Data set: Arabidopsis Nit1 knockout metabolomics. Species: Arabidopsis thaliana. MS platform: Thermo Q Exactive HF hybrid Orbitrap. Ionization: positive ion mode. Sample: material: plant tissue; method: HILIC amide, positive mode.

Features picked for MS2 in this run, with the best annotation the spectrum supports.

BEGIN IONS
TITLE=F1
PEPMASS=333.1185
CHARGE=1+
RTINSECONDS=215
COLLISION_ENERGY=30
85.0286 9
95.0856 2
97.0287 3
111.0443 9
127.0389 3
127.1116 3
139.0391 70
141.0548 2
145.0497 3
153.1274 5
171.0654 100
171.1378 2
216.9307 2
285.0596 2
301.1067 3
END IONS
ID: Fragment formulas: 171.0654 C8H11O4+, 139.0391 C7H7O3+. C14H21O9+; most likely C14H20O9 as [M+H]+. No structure assigned. Confidence 0.99.
Ranked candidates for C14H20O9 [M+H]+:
  Koaburaside, COc1cc(OC2OC(CO)C(O)C(O)C2O)cc(OC)c1O, p=0.23
  Leonuriside A, COc1cc(O)cc(OC)c1OC1OC(CO)C(O)C(O)C1O, p=0.07
  COc1ccc(O)c(OC2OC(CO)C(O)C(O)C2O)c1OC, p=0.03
  COc1cc(OC2OC(CO)C(O)C(O)C2O)cc(O)c1OC, p=0.03
  something else, p=0.64

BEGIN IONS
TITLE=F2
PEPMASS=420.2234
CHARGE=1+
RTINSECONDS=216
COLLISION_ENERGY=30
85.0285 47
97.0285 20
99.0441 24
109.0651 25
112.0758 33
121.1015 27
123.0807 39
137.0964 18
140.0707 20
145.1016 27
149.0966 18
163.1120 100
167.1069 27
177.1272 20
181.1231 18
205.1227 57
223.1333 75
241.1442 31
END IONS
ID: Main product ions: 241.1442 C13H21O4+, 223.1333 C13H19O3+, 205.1227 C13H17O2+, 163.1120 C11H15O+, 123.0807 C8H11O+, 85.0285 C4H5O2+. Ion formula C19H34NO9+; adduct and structure open. Confidence 1.00.

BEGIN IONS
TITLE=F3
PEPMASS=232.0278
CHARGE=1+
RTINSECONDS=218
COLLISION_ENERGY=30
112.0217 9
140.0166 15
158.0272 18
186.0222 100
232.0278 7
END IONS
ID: Main product ions: 186.0222 C7H8NO3S+, 158.0272 C6H8NO2S+, 140.0166 C6H6NOS+, 112.0217 C5H6NS+. C8H10NO5S+; most likely C8H9NO5S as [M+H]+. No structure assigned. Confidence 0.99.
Ranked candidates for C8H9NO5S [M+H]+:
  O=C(O)C1CSC2(C(=O)O)CCC(=O)N12, p=0.38
  something else, p=0.62

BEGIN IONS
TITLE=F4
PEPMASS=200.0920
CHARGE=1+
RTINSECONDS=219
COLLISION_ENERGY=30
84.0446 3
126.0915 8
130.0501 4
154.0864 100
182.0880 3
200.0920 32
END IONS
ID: Assigned ions: 154.0864 C8H12NO2+, 126.0915 C7H12NO+. Ion formula C9H14NO4+; adduct and structure open. Likely class: Carboxylic acids and derivatives. Confidence 1.00.

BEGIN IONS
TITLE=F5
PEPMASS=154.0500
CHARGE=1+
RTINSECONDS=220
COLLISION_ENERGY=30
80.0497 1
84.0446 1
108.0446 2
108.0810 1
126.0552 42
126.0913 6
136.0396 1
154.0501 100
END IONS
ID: Main product ions: 126.0552 C6H8NO2+, 108.0446 C6H6NO+. C7H8NO3+; most likely C7H7NO3 as [M+H]+. No structure assigned. Confidence 0.98.

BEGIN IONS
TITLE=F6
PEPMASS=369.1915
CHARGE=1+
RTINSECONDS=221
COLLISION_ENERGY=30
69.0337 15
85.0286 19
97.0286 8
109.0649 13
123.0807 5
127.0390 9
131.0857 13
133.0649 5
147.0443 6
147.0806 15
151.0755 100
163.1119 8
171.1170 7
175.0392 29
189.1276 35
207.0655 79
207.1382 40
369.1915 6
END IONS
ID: Ion formula C19H29O7+; adduct and structure open. Confidence 0.95.

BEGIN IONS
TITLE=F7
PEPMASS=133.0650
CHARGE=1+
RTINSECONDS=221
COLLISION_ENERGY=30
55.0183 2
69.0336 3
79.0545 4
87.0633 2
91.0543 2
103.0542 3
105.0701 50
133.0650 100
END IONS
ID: Peaks explained: 105.0701 C8H9+, 79.0545 C6H7+, 69.0336 C4H5O+. Ion formula C9H9O+; adduct and structure open. Confidence 1.00.

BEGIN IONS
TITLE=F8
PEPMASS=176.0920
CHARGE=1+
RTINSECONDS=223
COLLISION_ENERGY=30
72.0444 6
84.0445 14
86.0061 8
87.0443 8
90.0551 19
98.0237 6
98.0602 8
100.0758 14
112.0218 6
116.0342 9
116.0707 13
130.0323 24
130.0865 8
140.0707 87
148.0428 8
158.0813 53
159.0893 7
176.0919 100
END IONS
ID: Main product ions: 158.0813 C7H12NO3+, 140.0707 C7H10NO2+, 90.0551 C3H8NO2+. C7H14NO4+; most likely C7H13NO4 as [M+H]+. No structure assigned. Confidence 0.83.

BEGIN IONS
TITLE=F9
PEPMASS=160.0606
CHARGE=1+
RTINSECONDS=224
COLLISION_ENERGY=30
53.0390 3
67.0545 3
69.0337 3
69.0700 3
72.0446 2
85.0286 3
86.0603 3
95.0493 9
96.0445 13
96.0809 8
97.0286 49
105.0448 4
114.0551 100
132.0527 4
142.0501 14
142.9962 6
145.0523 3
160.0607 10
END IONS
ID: Peaks explained: 142.0501 C6H8NO3+, 114.0551 C5H8NO2+, 97.0286 C5H5O2+, 96.0445 C5H6NO+. C6H10NO4+; most likely C6H9NO4 as [M+H]+. No structure assigned. Confidence 0.81.

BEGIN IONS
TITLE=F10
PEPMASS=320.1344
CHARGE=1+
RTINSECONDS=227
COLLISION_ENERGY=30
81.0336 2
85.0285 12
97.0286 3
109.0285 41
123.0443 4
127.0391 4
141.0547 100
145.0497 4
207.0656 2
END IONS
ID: Fragment formulas: 145.0497 C6H9O4+, 141.0547 C7H9O3+, 109.0285 C6H5O2+, 85.0285 C4H5O2+. Ion formula C13H22NO8+; adduct and structure open. Likely class: Organooxygen compounds. Confidence 1.00.

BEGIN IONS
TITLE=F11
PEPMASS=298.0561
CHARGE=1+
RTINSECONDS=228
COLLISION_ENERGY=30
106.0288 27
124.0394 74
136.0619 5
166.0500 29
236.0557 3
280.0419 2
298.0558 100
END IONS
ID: Ion formula probably C12H12NO8+. Confidence 0.83.

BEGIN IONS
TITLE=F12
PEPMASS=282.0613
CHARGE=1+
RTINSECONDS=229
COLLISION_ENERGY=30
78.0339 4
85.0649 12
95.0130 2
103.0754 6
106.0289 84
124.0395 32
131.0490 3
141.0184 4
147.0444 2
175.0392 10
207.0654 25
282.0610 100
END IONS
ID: Main product ions: 207.0654 C11H11O4+, 175.0392 C10H7O3+, 124.0395 C6H6NO2+, 106.0289 C6H4NO+. Ion formula probably C12H12NO7+. Confidence 0.82.
Ranked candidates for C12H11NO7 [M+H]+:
  O=C1OC(C(O)COC(=O)c2cccnc2)C(O)=C1O, p=0.17
  O=C1OC(C(O)CO)C(OC(=O)c2cccnc2)=C1O, p=0.14
  something else, p=0.69

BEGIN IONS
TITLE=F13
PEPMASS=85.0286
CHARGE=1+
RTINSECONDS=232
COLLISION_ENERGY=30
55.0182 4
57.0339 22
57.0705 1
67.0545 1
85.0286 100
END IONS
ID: Fragment formulas: 57.0339 C3H5O+, 55.0182 C3H3O+. Ion formula C4H5O2+; adduct and structure open. Possibly formed in the source. Confidence 1.00.

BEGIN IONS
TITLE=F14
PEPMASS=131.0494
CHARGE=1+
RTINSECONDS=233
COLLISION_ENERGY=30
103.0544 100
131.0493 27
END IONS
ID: Ion formula C9H7O+; adduct and structure open. Confidence 1.00.
Ranked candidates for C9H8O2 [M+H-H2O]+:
  Cinnamic acid, O=C(O)C=Cc1ccccc1, p=0.30
  something else, p=0.70

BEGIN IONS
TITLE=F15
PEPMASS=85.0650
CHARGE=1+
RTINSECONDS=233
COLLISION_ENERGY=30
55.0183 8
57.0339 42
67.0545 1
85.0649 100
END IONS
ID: Fragment formulas: 57.0339 C3H5O+, 55.0183 C3H3O+. Ion formula C5H9O+; adduct and structure open. Possibly formed in the source. Confidence 0.99.

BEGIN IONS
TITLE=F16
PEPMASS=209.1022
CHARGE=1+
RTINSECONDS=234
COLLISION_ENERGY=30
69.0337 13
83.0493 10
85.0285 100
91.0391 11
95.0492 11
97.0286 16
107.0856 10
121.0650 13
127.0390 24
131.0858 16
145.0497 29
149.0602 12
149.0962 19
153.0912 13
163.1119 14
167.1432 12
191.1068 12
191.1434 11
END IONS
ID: Assigned ions: 145.0497 C6H9O4+, 127.0390 C6H7O3+, 97.0286 C5H5O2+, 85.0285 C4H5O2+. C8H17O6+; most likely C8H16O6 as [M+H]+. No structure assigned. Confidence 0.98.
Ranked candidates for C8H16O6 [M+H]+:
  Eleutheroside C, CCOC1OC(CO)C(O)C(O)C1O, p=0.43
  something else, p=0.57

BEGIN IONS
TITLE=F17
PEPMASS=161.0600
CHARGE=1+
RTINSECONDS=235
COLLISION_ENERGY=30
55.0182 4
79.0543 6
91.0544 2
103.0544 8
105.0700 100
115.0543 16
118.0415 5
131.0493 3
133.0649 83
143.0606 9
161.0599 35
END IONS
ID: Ion formula C10H9O2+; adduct and structure open. Confidence 1.00.

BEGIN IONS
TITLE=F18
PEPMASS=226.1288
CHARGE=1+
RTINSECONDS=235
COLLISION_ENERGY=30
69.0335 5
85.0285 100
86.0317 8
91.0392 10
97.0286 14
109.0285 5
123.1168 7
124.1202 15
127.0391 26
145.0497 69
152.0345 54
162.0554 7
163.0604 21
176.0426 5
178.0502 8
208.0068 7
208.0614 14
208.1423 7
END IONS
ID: Fragment formulas: 145.0497 C6H9O4+, 127.0391 C6H7O3+, 85.0285 C4H5O2+. C8H20NO6+; most likely C8H16O6 as [M+NH4]+. No structure assigned. Confidence 0.96.
Ranked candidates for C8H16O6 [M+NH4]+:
  Eleutheroside C, CCOC1OC(CO)C(O)C(O)C1O, p=0.50
  5-ethoxy-2-(hydroxymethyl)oxane-3,4,5-triol, CCOC1(O)COC(CO)C(O)C1O, p=0.06
  ethyl beta-fructopyranoside, CCOC1(CO)OCC(O)C(O)C1O, p=0.03
  something else, p=0.41

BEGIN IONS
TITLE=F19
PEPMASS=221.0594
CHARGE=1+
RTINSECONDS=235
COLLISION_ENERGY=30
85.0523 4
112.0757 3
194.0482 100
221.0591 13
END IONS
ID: C7H13N2O4S+; most likely C7H12N2O4S as [M+H]+. No structure assigned. Confidence 0.98.
Ranked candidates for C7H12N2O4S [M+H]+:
  N#CC1COCCN1CCS(=O)(=O)O (in silico), p=0.16
  something else, p=0.84

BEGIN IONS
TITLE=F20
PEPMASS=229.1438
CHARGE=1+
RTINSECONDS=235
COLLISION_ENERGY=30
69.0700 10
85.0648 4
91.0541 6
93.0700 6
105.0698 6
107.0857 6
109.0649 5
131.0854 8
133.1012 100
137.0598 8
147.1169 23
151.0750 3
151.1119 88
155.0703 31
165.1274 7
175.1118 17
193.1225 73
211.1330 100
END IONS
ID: Assigned ions: 211.1330 C12H19O3+, 133.1012 C10H13+. Ion formula C12H21O4+; adduct and structure open. Confidence 1.00.
